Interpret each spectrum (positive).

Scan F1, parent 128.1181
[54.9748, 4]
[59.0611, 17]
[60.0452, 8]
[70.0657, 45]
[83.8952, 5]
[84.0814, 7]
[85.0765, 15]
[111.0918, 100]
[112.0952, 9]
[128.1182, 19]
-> The ion is C6H14N3+. Retention time: 7.7 min.
Peaks: 59.0611: C2H7N2+; 70.0657: C4H8N+; 84.0814: C5H10N+; 85.0765: C4H9N2+; 111.0918: C6H11N2+; 128.1182: precursor
Possible structures for C6H13N3 [M+H]+ (probability): 2-(2-methyl-4,5-dihydroimidazol-1-yl)ethanamine, CC1=NCCN1CCN: 0.10; not listed: 0.90

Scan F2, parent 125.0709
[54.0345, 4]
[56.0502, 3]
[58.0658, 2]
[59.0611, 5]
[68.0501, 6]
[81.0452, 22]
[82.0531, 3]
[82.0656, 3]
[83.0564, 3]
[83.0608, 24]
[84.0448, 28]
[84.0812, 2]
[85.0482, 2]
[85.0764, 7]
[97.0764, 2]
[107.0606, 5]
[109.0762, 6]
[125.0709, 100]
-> The ion is C6H9N2O+. Retention time: 7.7 min.
Peaks: 54.0345: C3H4N+; 56.0502: C3H6N+; 58.0658: C3H8N+; 59.0611: C2H7N2+; 68.0501: C4H6N+; 81.0452: C4H5N2+; 82.0656: C5H8N+; 83.0608: C4H7N2+; 84.0448: C4H6NO+; 97.0764: C5H9N2+; 107.0606: C6H7N2+; 125.0709: precursor

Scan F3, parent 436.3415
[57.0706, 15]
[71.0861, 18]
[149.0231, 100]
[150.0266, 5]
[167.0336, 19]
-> C26H46NO4+; most likely C26H42O4 as [M+NH4]+. No structure assigned. Likely class: Benzene and substituted derivatives. Retention time: 7.5 min.
Peaks: 57.0706: C4H9+; 71.0861: C5H11+; 149.0231: C8H5O3+; 167.0336: C8H7O4+
Possible structures for C26H42O4 [M+NH4]+ (probability): Dinonyl phthalate, CCCCCCCCCOC(=O)c1ccccc1C(=O)OCCCCCCCCC: 0.11; Octyl decyl phthalate, CCCCCCCCCCOC(=O)c1ccccc1C(=O)OCCCCCCCC: 0.05; 1-O-heptyl 2-O-undecyl benzene-1,2-dicarboxylate, CCCCCCCCCCCOC(=O)c1ccccc1C(=O)OCCCCCCC: 0.04; bis(2-ethylheptyl) benzene-1,2-dicarboxylate, CCCCCC(CC)COC(=O)c1ccccc1C(=O)OCC(CC)CCCCC: 0.03; not listed: 0.77

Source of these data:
Acquired on: Q Exactive
Study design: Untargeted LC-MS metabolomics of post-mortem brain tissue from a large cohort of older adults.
Run type: blank
Study: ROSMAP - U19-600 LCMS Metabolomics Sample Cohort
